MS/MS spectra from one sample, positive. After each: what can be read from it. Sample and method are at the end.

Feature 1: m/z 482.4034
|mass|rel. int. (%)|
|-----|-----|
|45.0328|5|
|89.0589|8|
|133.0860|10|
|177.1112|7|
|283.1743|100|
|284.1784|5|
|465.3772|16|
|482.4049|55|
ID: C25H56NO7+; most likely C25H52O7 as [M+NH4]+. No structure assigned. Likely class: Organooxygen compounds. (p = 0.93). RT 4.0 min.
Chance of each structure for C25H52O7 [M+NH4]+: CCCCCCCCCCCCCOCCOCCOCCOCCOCCOCCO: 20%; CCCCCCCCCCCC(C)OCCOCCOCCOCCOCCOCCO (in silico): 10%; none of these: 70%
Annotated peaks: 45.0328 C2H5O+; 283.1743 C12H27O7+; 465.3772 C25H53O7+; 482.4049 C25H56NO7+ precursor

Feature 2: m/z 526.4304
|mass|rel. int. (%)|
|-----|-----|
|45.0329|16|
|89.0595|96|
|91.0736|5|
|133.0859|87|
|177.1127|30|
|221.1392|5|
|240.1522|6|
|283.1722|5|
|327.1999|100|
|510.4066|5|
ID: C27H60NO8+; most likely C27H56O8 as [M+NH4]+. No structure assigned. Likely class: Organooxygen compounds. (p = 0.98). RT 3.9 min.
Chance of each structure for C27H56O8 [M+NH4]+: CCCCCCCCCCCCCOCCOCCOCCOCCOCCOCCOCCO: 19%; CCCCCCCCCCCC(C)OCCOCCOCCOCCOCCOCCOCCO (in silico): 10%; none of these: 71%
Annotated peaks: 45.0329 C2H5O+; 283.1722 C12H27O7+; 327.1999 C14H31O8+

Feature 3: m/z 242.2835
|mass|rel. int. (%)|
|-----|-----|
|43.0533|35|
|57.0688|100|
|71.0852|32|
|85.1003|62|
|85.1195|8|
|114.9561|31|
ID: Ion formula C16H36N+; adduct and structure open. Likely class: Organonitrogen compounds. (p = 1.00). RT 4.6 min.
Annotated peaks: 43.0533 C3H7+; 57.0688 C4H9+; 71.0852 C5H11+; 85.1003 C6H13+

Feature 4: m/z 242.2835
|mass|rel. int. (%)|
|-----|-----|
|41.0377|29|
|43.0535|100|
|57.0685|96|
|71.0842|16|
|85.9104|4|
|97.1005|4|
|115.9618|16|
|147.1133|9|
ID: Ion formula C16H36N+; adduct and structure open. Likely class: Organonitrogen compounds. (p = 1.00). RT 4.4 min.
Annotated peaks: 41.0377 C3H5+; 43.0535 C3H7+; 57.0685 C4H9+; 71.0842 C5H11+; 97.1005 C7H13+

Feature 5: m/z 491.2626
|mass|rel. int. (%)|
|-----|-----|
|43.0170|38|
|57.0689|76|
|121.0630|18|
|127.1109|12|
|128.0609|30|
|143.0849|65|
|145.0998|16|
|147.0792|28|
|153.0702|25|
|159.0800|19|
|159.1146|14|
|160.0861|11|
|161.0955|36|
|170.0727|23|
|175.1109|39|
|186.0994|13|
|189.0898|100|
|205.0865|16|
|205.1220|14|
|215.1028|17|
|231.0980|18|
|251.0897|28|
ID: Ion formula C27H39O8+; adduct and structure open. (p = 0.93). RT 4.3 min.
Annotated peaks: 43.0170 C2H3O+; 57.0689 C4H9+; 127.1109 C8H15O+; 128.0609 C10H8+•; 143.0849 C11H11+; 145.0998 C11H13+; 147.0792 C10H11O+; 153.0702 C12H9+; 159.0800 C11H11O+; 161.0955 C11H13O+; 170.0727 C12H10O+•; 175.1109 C12H15O+; 189.0898 C12H13O2+; 205.0865 C12H13O3+; 205.1220 C13H17O2+; 251.0897 C13H15O5+

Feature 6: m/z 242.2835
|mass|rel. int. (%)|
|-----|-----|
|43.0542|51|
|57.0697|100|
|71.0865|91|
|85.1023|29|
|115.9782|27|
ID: Ion formula C16H36N+; adduct and structure open. Likely class: Organonitrogen compounds. (p = 1.00). RT 4.6 min.
Annotated peaks: 43.0542 C3H7+; 57.0697 C4H9+; 71.0865 C5H11+

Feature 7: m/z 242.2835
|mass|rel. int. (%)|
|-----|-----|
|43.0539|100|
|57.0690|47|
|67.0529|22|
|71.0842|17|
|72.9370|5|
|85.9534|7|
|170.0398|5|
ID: Ion formula C16H36N+; adduct and structure open. Likely class: Organonitrogen compounds. (p = 1.00). RT 4.3 min.
Annotated peaks: 43.0539 C3H7+; 57.0690 C4H9+; 71.0842 C5H11+

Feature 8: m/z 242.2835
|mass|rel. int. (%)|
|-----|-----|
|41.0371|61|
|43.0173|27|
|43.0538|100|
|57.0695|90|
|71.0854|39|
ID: Ion formula C16H36N+; adduct and structure open. Likely class: Organonitrogen compounds. (p = 1.00). RT 3.9 min.
Annotated peaks: 43.0538 C3H7+; 57.0695 C4H9+; 71.0854 C5H11+

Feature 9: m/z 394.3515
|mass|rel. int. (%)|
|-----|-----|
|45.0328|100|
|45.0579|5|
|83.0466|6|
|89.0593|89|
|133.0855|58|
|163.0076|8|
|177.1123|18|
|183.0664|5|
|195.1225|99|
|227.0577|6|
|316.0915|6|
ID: C21H48NO5+; most likely C21H44O5 as [M+NH4]+. No structure assigned. Likely class: Organooxygen compounds. (p = 0.92). RT 4.1 min.
Chance of each structure for C21H44O5 [M+NH4]+: 2-[2-[2-(2-tridecoxyethoxy)ethoxy]ethoxy]ethanol, CCCCCCCCCCCCCOCCOCCOCCOCCO: 13%; 2-[2-[2-(2-tridecan-7-yloxyethoxy)ethoxy]ethoxy]ethanol, CCCCCCC(CCCCCC)OCCOCCOCCOCCO: 6%; CCCCCCCCCCCC(C)OCCOCCOCCOCCO (in silico): 4%; none of these: 77%
Annotated peaks: 45.0328 C2H5O+; 195.1225 C8H19O5+

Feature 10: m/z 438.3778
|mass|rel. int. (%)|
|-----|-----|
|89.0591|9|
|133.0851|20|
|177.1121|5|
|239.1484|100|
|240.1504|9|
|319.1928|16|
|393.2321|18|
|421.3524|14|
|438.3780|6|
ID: C23H52NO6+; most likely C23H48O6 as [M+NH4]+. No structure assigned. Likely class: Organooxygen compounds. (p = 0.93). RT 4.0 min.
Chance of each structure for C23H48O6 [M+NH4]+: 2-[2-[2-[2-(2-tridecoxyethoxy)ethoxy]ethoxy]ethoxy]ethanol, CCCCCCCCCCCCCOCCOCCOCCOCCOCCO: 20%; CCCCCCCCCCCC(C)OCCOCCOCCOCCOCCO (in silico): 8%; CC(C)CC(C)CCCC(C)CCOCCOCCOCCOCCOCCO: 3%; none of these: 69%
Annotated peaks: 239.1484 C10H23O6+; 421.3524 C23H49O6+; 438.3780 C23H52NO6+ precursor

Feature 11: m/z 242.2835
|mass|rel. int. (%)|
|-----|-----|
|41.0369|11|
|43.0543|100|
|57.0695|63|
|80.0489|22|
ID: Ion formula C16H36N+; adduct and structure open. Likely class: Organonitrogen compounds. (p = 1.00). RT 4.6 min.
Annotated peaks: 43.0543 C3H7+; 57.0695 C4H9+

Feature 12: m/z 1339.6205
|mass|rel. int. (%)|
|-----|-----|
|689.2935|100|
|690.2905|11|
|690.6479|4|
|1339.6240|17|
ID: Unassigned. RT 4.3 min.

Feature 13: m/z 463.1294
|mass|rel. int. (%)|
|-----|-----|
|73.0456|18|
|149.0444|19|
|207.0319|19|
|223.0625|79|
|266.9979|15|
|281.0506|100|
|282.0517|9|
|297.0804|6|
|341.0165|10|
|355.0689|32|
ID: Not annotated. RT 4.4 min.

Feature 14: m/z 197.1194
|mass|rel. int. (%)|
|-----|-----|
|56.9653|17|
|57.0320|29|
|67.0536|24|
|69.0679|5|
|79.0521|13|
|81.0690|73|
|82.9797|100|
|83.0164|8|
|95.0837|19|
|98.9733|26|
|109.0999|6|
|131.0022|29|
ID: Unassigned. RT 4.1 min.

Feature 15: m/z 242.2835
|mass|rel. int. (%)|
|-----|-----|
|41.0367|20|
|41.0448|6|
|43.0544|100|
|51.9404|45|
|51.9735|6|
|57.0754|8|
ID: Ion formula C16H36N+; adduct and structure open. Likely class: Organonitrogen compounds. (p = 0.99). RT 3.9 min.
Annotated peaks: 43.0544 C3H7+

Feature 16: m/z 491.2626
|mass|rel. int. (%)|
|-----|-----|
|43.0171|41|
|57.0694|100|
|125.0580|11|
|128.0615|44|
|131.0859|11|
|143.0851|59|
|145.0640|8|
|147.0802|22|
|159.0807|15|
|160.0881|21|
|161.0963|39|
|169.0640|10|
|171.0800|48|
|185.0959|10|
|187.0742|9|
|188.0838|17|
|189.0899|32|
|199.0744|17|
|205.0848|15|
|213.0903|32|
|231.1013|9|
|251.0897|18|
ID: Ion formula C27H39O8+; adduct and structure open. (p = 0.93). RT 4.3 min.
Annotated peaks: 43.0171 C2H3O+; 57.0694 C4H9+; 128.0615 C10H8+•; 131.0859 C10H11+; 143.0851 C11H11+; 145.0640 C10H9O+; 147.0802 C10H11O+; 159.0807 C11H11O+; 160.0881 C11H12O+•; 161.0963 C11H13O+; 169.0640 C12H9O+; 171.0800 C12H11O+; 185.0959 C13H13O+; 187.0742 C12H11O2+; 188.0838 C12H12O2+•; 189.0899 C12H13O2+; 199.0744 C13H11O2+; 205.0848 C12H13O3+; 213.0903 C14H13O2+; 231.1013 C14H15O3+; 251.0897 C13H15O5+

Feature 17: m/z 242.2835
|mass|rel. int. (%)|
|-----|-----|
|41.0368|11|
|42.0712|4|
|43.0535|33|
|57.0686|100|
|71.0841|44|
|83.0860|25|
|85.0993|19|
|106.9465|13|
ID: Ion formula C16H36N+; adduct and structure open. Likely class: Organonitrogen compounds. (p = 1.00). RT 4.3 min.
Annotated peaks: 43.0535 C3H7+; 57.0686 C4H9+; 71.0841 C5H11+; 83.0860 C6H11+

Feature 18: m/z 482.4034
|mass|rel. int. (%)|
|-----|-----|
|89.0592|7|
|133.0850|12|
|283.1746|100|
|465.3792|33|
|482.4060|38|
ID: C25H56NO7+; most likely C25H52O7 as [M+NH4]+. No structure assigned. Likely class: Organooxygen compounds. (p = 0.93). RT 4.0 min.
Chance of each structure for C25H52O7 [M+NH4]+: CCCCCCCCCCCCCOCCOCCOCCOCCOCCOCCO: 20%; CCCCCCCCCCCC(C)OCCOCCOCCOCCOCCOCCO (in silico): 10%; none of these: 70%
Annotated peaks: 283.1746 C12H27O7+; 465.3792 C25H53O7+; 482.4060 C25H56NO7+ precursor

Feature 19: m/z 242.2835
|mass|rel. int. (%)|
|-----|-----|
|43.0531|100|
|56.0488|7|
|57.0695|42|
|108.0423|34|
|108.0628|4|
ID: Ion formula C16H36N+; adduct and structure open. Likely class: Organonitrogen compounds. (p = 1.00). RT 4.4 min.
Annotated peaks: 43.0531 C3H7+; 57.0695 C4H9+

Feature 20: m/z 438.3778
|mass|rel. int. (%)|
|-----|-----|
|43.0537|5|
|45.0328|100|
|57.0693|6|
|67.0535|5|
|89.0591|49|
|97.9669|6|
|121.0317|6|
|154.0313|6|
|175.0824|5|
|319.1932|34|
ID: C23H52NO6+; most likely C23H48O6 as [M+NH4]+. No structure assigned. Likely class: Organooxygen compounds. (p = 0.93). RT 4.0 min.
Chance of each structure for C23H48O6 [M+NH4]+: 2-[2-[2-[2-(2-tridecoxyethoxy)ethoxy]ethoxy]ethoxy]ethanol, CCCCCCCCCCCCCOCCOCCOCCOCCOCCO: 45%; none of these: 55%
Annotated peaks: 43.0537 C3H7+; 45.0328 C2H5O+; 57.0693 C4H9+; 67.0535 C5H7+

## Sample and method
Source: Thapsia garganica
Preparation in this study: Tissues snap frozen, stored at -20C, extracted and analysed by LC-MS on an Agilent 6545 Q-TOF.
Title: Thapsia Chemical Defense
Repository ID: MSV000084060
